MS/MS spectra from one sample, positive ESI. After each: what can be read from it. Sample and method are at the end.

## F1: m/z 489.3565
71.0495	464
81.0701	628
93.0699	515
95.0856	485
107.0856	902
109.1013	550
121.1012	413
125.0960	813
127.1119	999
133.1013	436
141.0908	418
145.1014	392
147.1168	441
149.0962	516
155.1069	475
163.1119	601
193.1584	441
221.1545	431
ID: The ion is C30H49O5+. Class: Prenol lipids. (p = 1.00). RT 5.7 min.
Peak assignments: 221.1545 C14H21O2+ | 193.1584 C13H21O+ | 163.1119 C11H15O+ | 155.1069 C9H15O2+ | 149.0962 C10H13O+ | 147.1168 C11H15+ | 145.1014 C11H13+ | 141.0908 C8H13O2+ | 133.1013 C10H13+ | 127.1119 C8H15O+ | 121.1012 C9H13+ | 109.1013 C8H13+ | 107.0856 C8H11+ | 95.0856 C7H11+ | 93.0699 C7H9+ | 81.0701 C6H9+ | 71.0495 C4H7O+

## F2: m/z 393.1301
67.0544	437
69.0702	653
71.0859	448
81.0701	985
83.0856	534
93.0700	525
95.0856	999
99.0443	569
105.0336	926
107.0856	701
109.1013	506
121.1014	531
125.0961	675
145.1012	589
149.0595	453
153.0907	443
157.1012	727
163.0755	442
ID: Ion C21H22NaO6+; neutral C21H22O6, RDBE 11; structure open. RT 5.8 min.
Peak assignments: 163.0755 C10H11O2+ | 157.1012 C12H13+ | 153.0907 C9H13O2+ | 149.0595 C9H9O2+ | 145.1012 C11H13+ | 121.1014 C9H13+ | 109.1013 C8H13+ | 107.0856 C8H11+ | 105.0336 C7H5O+ | 99.0443 C5H7O2+ | 95.0856 C7H11+ | 93.0700 C7H9+ | 83.0856 C6H11+ | 81.0701 C6H9+ | 71.0859 C5H11+ | 69.0702 C5H9+ | 67.0544 C5H7+

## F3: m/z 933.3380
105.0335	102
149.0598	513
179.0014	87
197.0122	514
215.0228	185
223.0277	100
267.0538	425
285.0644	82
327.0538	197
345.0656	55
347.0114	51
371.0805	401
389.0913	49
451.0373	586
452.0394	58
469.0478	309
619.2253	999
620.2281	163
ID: No annotation. RT 5.8 min.

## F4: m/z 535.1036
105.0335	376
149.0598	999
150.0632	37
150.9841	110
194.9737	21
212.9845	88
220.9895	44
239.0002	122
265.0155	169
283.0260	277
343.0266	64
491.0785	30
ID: No annotation. RT 5.8 min.

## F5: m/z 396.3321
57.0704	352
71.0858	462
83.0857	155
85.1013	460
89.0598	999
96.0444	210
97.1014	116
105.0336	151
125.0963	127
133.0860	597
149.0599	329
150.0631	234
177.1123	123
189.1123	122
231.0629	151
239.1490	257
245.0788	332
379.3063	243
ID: The ion is C20H46NO6+. Class: Organooxygen compounds. (p = 0.99). RT 6.1 min.
Peak assignments: 379.3063 C20H43O6+ loss of NH3 | 239.1490 C10H23O6+ | 189.1123 C9H17O4+ | 177.1123 C8H17O4+ | 133.0860 C6H13O3+ | 105.0336 C7H5O+ | 97.1014 C7H13+ | 89.0598 C4H9O2+ | 85.1013 C6H13+ | 83.0857 C6H11+ | 71.0858 C5H11+ | 57.0704 C4H9+

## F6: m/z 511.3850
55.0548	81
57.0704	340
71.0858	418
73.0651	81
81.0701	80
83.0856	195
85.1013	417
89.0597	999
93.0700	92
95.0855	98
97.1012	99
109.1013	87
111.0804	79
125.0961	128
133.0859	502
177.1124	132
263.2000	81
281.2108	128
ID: Likely formula C26H54O9 ([M+H]+, ion C26H55O9+). Class: Organooxygen compounds. (p = 0.91). RT 6.1 min.
Peak assignments: 281.2108 C17H29O3+ | 263.2000 C17H27O2+ | 177.1124 C8H17O4+ | 133.0859 C6H13O3+ | 111.0804 C7H11O+ | 109.1013 C8H13+ | 97.1012 C7H13+ | 95.0855 C7H11+ | 93.0700 C7H9+ | 89.0597 C4H9O2+ | 85.1013 C6H13+ | 83.0856 C6H11+ | 81.0701 C6H9+ | 73.0651 C4H9O+ | 71.0858 C5H11+ | 57.0704 C4H9+ | 55.0548 C4H7+
Chance of each structure for C26H54O9 [M+H]+: CCCCCCCCCCOCCOCCOCCOCCOCCOCCOCCOCCO: 0.43 | something else: 0.57

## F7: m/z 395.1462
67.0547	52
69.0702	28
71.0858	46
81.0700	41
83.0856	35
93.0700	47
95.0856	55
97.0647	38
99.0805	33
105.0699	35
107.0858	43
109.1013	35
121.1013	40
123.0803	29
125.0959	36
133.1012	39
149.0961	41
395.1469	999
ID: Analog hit: Gibberellin A4&A7 | C=C1CC23CC1CCC2C12C=CC(O)C(C)(C(=O)O1)C2C3C(=O)O | [M+Na]+ | delta +42.0106 | +C2H2O. (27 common, 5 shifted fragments) Likely C21H24O6, observed as [M+Na]+. The link is tentative. RT 6.2 min.
Peak assignments: 395.1469 C21H24NaO6+ precursor | 149.0961 C10H13O+ | 133.1012 C10H13+ | 121.1013 C9H13+ | 109.1013 C8H13+ | 107.0858 C8H11+ | 105.0699 C8H9+ | 99.0805 C6H11O+ | 97.0647 C6H9O+ | 95.0856 C7H11+ | 93.0700 C7H9+ | 83.0856 C6H11+ | 81.0700 C6H9+ | 71.0858 C5H11+ | 69.0702 C5H9+ | 67.0547 C5H7+

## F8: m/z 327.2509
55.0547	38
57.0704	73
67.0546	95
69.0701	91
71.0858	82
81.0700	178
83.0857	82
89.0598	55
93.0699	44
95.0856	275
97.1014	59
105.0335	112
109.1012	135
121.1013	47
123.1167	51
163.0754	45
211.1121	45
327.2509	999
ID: Formula C19H34O4, ion [M+H]+. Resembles Nephromopsic acid (CCCCCCCCCCCCCC1OC(=O)C(C)C1C(=O)O) but not peak for peak; possibly an isomer. Alternative with the same formula: Avocadyne Acetate. (Lactones). RT 6.3 min.
Peak assignments: 327.2509 C19H35O4+ precursor | 123.1167 C9H15+ | 121.1013 C9H13+ | 109.1012 C8H13+ | 97.1014 C7H13+ | 95.0856 C7H11+ | 93.0699 C7H9+ | 83.0857 C6H11+ | 81.0700 C6H9+ | 71.0858 C5H11+ | 69.0701 C5H9+ | 67.0546 C5H7+ | 57.0704 C4H9+ | 55.0547 C4H7+

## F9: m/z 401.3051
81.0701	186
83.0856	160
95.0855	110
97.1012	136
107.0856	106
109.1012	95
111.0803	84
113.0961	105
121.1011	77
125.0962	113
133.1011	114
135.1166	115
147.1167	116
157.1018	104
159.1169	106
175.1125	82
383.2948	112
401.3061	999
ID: Best ion formula, uncertain: C26H41O3+. (p = 0.88). RT 6.4 min.
Peak assignments: 401.3061 C26H41O3+ precursor | 383.2948 C26H39O2+ loss of H2O | 175.1125 C12H15O+ | 159.1169 C12H15+ | 157.1018 C12H13+ | 147.1167 C11H15+ | 135.1166 C10H15+ | 133.1011 C10H13+ | 121.1011 C9H13+ | 113.0961 C7H13O+ | 111.0803 C7H11O+ | 109.1012 C8H13+ | 107.0856 C8H11+ | 97.1012 C7H13+ | 95.0855 C7H11+ | 83.0856 C6H11+ | 81.0701 C6H9+
Chance of each structure for C26H40O3 [M+H]+: Inecalcitol, CC(CC#CC(C)(C)O)C1CCC2C(=CC=C3CC(O)CC(O)C3)CCCC21C: 0.21 | CCC(=O)CCC(C)C1CCC2C3C(=O)C=C4CC(O)CCC4(C)C3CCC12C (in silico): 0.05 | CC(=O)C(C)CC(C)C1CCC2C3C(=O)CC4CC(=O)CCC4(C)C3CCC12C: 0.05 | CC=C1C(=O)C2C(CCC3(C)C(C(C)CCC=O)CCC23)C2(C)CCC(O)CC12: 0.04 | something else: 0.65

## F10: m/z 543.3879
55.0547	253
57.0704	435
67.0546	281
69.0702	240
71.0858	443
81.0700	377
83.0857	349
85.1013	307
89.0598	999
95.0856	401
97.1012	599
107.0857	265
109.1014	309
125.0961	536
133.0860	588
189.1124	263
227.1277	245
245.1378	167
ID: Likely formula C30H54O8 ([M+H]+, ion C30H55O8+). (p = 0.94). RT 6.4 min.
Peak assignments: 245.1378 C12H21O5+ | 227.1277 C12H19O4+ | 189.1124 C9H17O4+ | 109.1014 C8H13+ | 107.0857 C8H11+ | 97.1012 C7H13+ | 95.0856 C7H11+ | 85.1013 C6H13+ | 83.0857 C6H11+ | 81.0700 C6H9+ | 71.0858 C5H11+ | 69.0702 C5H9+ | 67.0546 C5H7+ | 57.0704 C4H9+ | 55.0547 C4H7+

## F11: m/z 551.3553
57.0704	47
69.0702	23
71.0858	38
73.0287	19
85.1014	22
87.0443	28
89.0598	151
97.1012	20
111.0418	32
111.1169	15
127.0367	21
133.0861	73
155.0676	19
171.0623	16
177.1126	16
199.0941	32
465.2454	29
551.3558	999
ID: Likely formula C29H52O8 ([M+Na]+, ion C29H52NaO8+). (p = 0.97). RT 6.9 min.
Peak assignments: 551.3558 C29H52NaO8+ precursor | 465.2454 C23H38NaO8+ loss of C6H14 | 199.0941 C8H16NaO4+ | 171.0623 C6H12NaO4+ | 155.0676 C6H12NaO3+ | 127.0367 C4H8NaO3+ | 111.1169 C8H15+ | 111.0418 C4H8NaO2+ | 97.1012 C7H13+ | 87.0443 C4H7O2+ | 85.1014 C6H13+ | 73.0287 C3H5O2+ | 71.0858 C5H11+ | 69.0702 C5H9+ | 57.0704 C4H9+
Chance of each structure for C29H52O8 [M+Na]+: CCCCCCC(C)(C)c1ccc(OCCOCCOCCOCCOCCOCCOCCO)cc1: 0.36 | CCCCCCCCCc1ccc(OCCOCCOCCOCCOCCOCCOCCO)cc1: 0.05 | something else: 0.59

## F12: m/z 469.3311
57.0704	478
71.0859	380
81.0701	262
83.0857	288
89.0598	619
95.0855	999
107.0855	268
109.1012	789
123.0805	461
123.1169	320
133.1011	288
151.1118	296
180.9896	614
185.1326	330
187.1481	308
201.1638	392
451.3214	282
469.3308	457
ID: The ion is C30H45O4+. (p = 1.00). RT 7.3 min.
Peak assignments: 469.3308 C30H45O4+ precursor | 451.3214 C30H43O3+ loss of H2O | 201.1638 C15H21+ | 187.1481 C14H19+ | 185.1326 C14H17+ | 151.1118 C10H15O+ | 133.1011 C10H13+ | 123.1169 C9H15+ | 109.1012 C8H13+ | 107.0855 C8H11+ | 95.0855 C7H11+ | 83.0857 C6H11+ | 81.0701 C6H9+ | 71.0859 C5H11+ | 57.0704 C4H9+

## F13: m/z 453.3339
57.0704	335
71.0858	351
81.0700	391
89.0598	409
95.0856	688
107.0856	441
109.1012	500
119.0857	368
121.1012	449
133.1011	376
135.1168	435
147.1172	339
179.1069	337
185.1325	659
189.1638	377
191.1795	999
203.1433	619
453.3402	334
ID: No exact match. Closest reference: Ursolic acid, CC1CCC2(C(=O)O)CCC3(C)C(=CCC4C5(C)CCC(O)C(C)(C)C5CCC43C)C2C1C ([M+H-H2O]+ 439.3571), shifted by +13.9793 (+O -H2). (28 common, 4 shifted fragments) Ion formula C30H45O3+. The scaffold is a hypothesis. RT 7.4 min.
Peak assignments: 453.3402 C30H45O3+ precursor | 203.1433 C14H19O+ | 191.1795 C14H23+ | 189.1638 C14H21+ | 147.1172 C11H15+ | 135.1168 C10H15+ | 133.1011 C10H13+ | 121.1012 C9H13+ | 119.0857 C9H11+ | 109.1012 C8H13+ | 107.0856 C8H11+ | 95.0856 C7H11+ | 81.0700 C6H9+ | 57.0704 C4H9+

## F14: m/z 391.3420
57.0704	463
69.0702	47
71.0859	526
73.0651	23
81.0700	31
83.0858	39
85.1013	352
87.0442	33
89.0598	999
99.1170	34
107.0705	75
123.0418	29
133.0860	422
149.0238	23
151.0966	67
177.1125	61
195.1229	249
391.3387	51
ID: The ion is C22H47O5+. Class: Organooxygen compounds. (p = 1.00). RT 7.6 min.
Peak assignments: 391.3387 C22H47O5+ precursor | 195.1229 C8H19O5+ | 151.0966 C6H15O4+ | 107.0705 C4H11O3+ | 85.1013 C6H13+ | 71.0859 C5H11+ | 69.0702 C5H9+ | 57.0704 C4H9+

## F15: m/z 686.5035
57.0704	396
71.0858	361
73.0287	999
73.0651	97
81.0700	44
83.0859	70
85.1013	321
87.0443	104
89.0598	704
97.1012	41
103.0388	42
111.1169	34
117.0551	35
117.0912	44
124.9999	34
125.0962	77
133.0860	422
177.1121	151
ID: Likely formula C34H68O12 ([M+NH4]+, ion C34H72NO12+). Class: Carboxylic acids and derivatives. (p = 0.98). RT 7.7 min.
Peak assignments: 177.1121 C8H17O4+ | 133.0860 C6H13O3+ | 117.0912 C6H13O2+ | 103.0388 C4H7O3+ | 97.1012 C7H13+ | 89.0598 C4H9O2+ | 87.0443 C4H7O2+ | 85.1013 C6H13+ | 83.0859 C6H11+ | 81.0700 C6H9+ | 73.0651 C4H9O+ | 73.0287 C3H5O2+ | 71.0858 C5H11+ | 57.0704 C4H9+
Chance of each structure for C34H68O12 [M+NH4]+: CCCCCCCCCCCCCOCCOCCOCCOCCOCCOCCOCCOCCOCCOCCC(=O)O: 0.17 | CCCCCCCCCCCCCOCCOCCOCCOCCOCCOCCOCCOCCOCCOCCOC=O (in silico): 0.12 | something else: 0.71

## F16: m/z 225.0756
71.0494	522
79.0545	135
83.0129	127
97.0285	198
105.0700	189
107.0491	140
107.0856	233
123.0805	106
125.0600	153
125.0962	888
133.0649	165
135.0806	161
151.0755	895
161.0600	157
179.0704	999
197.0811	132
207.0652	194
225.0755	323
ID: The ion is C11H13O5+. (p = 1.00). RT 7.7 min.
Peak assignments: 225.0755 C11H13O5+ precursor | 207.0652 C11H11O4+ loss of H2O | 197.0811 C10H13O4+ loss of CO | 179.0704 C10H11O3+ loss of CH2O2 | 161.0600 C10H9O2+ loss of CH2O2 + H2O | 151.0755 C9H11O2+ loss of C2H2O3 | 135.0806 C9H11O+ loss of C2H2O4 | 133.0649 C9H9O+ loss of C2H4O4 | 125.0600 C7H9O2+ | 107.0856 C8H11+ | 107.0491 C7H7O+ | 105.0700 C8H9+ | 97.0285 C5H5O2+ | 83.0129 C4H3O2+ | 79.0545 C6H7+ | 71.0494 C4H7O+

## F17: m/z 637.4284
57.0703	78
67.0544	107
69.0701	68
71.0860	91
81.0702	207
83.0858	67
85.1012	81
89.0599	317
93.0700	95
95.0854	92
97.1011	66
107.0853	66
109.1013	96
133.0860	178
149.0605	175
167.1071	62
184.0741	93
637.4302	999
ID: Likely formula C34H62O9 ([M+Na]+, ion C34H62NaO9+). This ion alone may not settle the call. (p = 0.91). RT 7.7 min.
Peak assignments: 637.4302 C34H62NaO9+ precursor | 167.1071 C10H15O2+ | 149.0605 C9H9O2+ | 109.1013 C8H13+ | 107.0853 C8H11+ | 97.1011 C7H13+ | 95.0854 C7H11+ | 93.0700 C7H9+ | 85.1012 C6H13+ | 83.0858 C6H11+ | 81.0702 C6H9+ | 71.0860 C5H11+ | 69.0701 C5H9+ | 67.0544 C5H7+ | 57.0703 C4H9+

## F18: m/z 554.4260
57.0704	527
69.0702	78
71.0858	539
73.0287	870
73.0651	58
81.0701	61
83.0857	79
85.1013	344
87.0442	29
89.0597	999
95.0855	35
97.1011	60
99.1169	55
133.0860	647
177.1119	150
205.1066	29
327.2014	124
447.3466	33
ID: Likely formula C28H56O9 ([M+NH4]+, ion C28H60NO9+). (p = 0.97). RT 7.8 min.
Peak assignments: 327.2014 C14H31O8+ | 177.1119 C8H17O4+ | 133.0860 C6H13O3+ | 99.1169 C7H15+ | 97.1011 C7H13+ | 89.0597 C4H9O2+ | 85.1013 C6H13+ | 83.0857 C6H11+ | 81.0701 C6H9+ | 73.0651 C4H9O+ | 73.0287 C3H5O2+ | 71.0858 C5H11+ | 69.0702 C5H9+ | 57.0704 C4H9+
Chance of each structure for C28H56O9 [M+NH4]+: CCCCCCCCCCCCCC(=O)OCCOCCOCCOCCOCCOCCOCCO: 0.25 | something else: 0.75

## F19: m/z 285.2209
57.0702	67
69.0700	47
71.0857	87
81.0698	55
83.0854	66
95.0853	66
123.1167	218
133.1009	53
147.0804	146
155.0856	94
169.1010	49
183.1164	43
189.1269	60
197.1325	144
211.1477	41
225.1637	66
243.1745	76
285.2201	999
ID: Likely formula C20H28O ([M+H]+, ion C20H29O+). Class: Prenol lipids. (p = 0.79). RT 7.9 min.
Peak assignments: 285.2201 C20H29O+ precursor | 243.1745 C17H23O+ loss of C3H6 | 225.1637 C17H21+ loss of C3H8O | 211.1477 C16H19+ loss of C4H10O | 197.1325 C15H17+ loss of C5H12O | 189.1269 C13H17O+ loss of C7H12 | 183.1164 C14H15+ | 169.1010 C13H13+ | 155.0856 C12H11+ | 147.0804 C10H11O+ | 133.1009 C10H13+ | 123.1167 C9H15+ | 95.0853 C7H11+ | 83.0854 C6H11+ | 81.0698 C6H9+ | 71.0857 C5H11+ | 69.0700 C5H9+ | 57.0702 C4H9+
Chance of each structure for C20H28O [M+H]+: 7-Dehydroabietanone, CC(C)c1ccc2c(c1)C(=O)CC1C(C)(C)CCCC21C: 0.49 | something else: 0.51

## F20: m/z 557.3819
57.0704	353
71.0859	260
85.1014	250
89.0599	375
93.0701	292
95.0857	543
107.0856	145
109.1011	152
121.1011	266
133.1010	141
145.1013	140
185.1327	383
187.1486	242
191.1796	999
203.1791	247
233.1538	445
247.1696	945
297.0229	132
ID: Likely formula C34H52O6 ([M+H]+, ion C34H53O6+). Class: Prenol lipids. (p = 0.92). RT 7.9 min.
Peak assignments: 247.1696 C16H23O2+ | 233.1538 C15H21O2+ | 203.1791 C15H23+ | 191.1796 C14H23+ | 187.1486 C14H19+ | 185.1327 C14H17+ | 145.1013 C11H13+ | 133.1010 C10H13+ | 121.1011 C9H13+ | 109.1011 C8H13+ | 107.0856 C8H11+ | 95.0857 C7H11+ | 93.0701 C7H9+ | 85.1014 C6H13+ | 71.0859 C5H11+ | 57.0704 C4H9+

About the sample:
Mass spectrometer: Q Exactive
Run type: blank
Method: C18 RP-UHPLC Q Exactive positive
Data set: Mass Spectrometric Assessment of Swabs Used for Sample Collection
